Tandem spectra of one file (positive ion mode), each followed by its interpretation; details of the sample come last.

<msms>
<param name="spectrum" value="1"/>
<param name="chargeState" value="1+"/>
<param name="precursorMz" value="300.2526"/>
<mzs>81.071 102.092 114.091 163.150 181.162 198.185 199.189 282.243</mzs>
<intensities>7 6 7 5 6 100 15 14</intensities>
<ann>"C6H9+" "" "C6H12NO+" "" "" "C12H24NO+" "" "C17H32NO2+ loss of H2O"</ann>
</msms>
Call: C17H34NO3+; most likely C17H33NO3 as [M+H]+. No structure assigned. Class: Fatty Acyls. Observed at 284 s.
Ranked candidates for C17H33NO3 [M+H]+: 12-(pentanoylamino)dodecanoic acid, CCCCC(=O)NCCCCCCCCCCCC(=O)O (47%); other (53%)

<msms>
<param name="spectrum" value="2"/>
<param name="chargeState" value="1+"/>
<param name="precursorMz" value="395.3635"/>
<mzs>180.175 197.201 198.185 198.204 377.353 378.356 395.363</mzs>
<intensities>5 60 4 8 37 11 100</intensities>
<ann>"C12H22N+" "C12H25N2+" "C12H24NO+" "" "C24H45N2O+ loss of H2O" "" "C24H47N2O2+ (precursor)"</ann>
</msms>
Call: Best ion formula, uncertain: C24H47N2O2+. Observed at 300 s.

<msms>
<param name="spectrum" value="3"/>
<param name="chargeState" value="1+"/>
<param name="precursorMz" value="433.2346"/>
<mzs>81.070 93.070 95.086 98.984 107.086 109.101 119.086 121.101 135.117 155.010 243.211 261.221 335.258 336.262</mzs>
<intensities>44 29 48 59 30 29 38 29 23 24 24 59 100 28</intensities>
<ann>"C6H9+" "C7H9+" "C7H11+" "H4O4P+" "C8H11+" "C8H13+" "C9H11+" "C9H13+" "C10H15+" "C3H8O5P+" "C18H27+" "C18H29O+" "C21H35O3+ loss of H3PO4" ""</ann>
</msms>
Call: C21H38O7P+; most likely C21H37O7P as [M+H]+. No structure assigned. Class: Glycerophospholipids. Observed at 301 s.

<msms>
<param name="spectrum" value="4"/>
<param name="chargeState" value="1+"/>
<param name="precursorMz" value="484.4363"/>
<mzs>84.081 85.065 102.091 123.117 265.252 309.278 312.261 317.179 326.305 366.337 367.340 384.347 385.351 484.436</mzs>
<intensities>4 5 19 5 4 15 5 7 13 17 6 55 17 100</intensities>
<ann>"C5H10N+" "C5H9O+" "C5H12NO+" "" "C18H33O+" "C20H37O2+" "" "" "C20H40NO2+" "C23H44NO2+" "" "C23H46NO3+" "" "C29H58NO4+ (precursor)"</ann>
</msms>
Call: The ion is C29H58NO4+. Class: Fatty Acyls. Observed at 303 s.

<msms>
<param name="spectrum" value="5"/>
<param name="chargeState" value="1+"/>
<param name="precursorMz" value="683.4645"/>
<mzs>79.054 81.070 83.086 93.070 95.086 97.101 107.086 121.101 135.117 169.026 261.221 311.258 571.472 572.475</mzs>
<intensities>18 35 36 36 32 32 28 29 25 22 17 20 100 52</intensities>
<ann>"C6H7+" "C6H9+" "C6H11+" "C7H9+" "C7H11+" "C7H13+" "C8H11+" "C9H13+" "C10H15+" "C4H10O5P+" "C18H29O+" "C19H35O3+" "C37H63O4+" ""</ann>
</msms>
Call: C38H68O8P+; most likely C38H67O8P as [M+H]+. No structure assigned. Class: Glycerophospholipids. Observed at 319 s.
Ranked candidates for C38H67O8P [M+H]+: CCC=CCC=CCC=CCCCCCCCC(=O)OC(COC(=O)CCCCCCCC=CCCCCCC)COP(=O)(O)OC (30%); CCC=CCC=CCC=CCCCCCCCCCC(=O)OC(COC(=O)CCCCCCCC=CCCCC)COP(=O)(O)OC (3%); CCC=CCC=CCC=CCCCCCCCC(=O)OCC(COP(=O)(O)OC)OC(=O)CCCCCCCC=CCCCCCC (in silico) (3%); other (64%)

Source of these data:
Sample origin: Zea mays
Mass spectrometer: Q-Exactive
Preparation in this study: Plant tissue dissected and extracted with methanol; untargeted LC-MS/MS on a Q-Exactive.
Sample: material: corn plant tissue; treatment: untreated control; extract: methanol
Data set: Corn-Bacillus Interaction V
Tags: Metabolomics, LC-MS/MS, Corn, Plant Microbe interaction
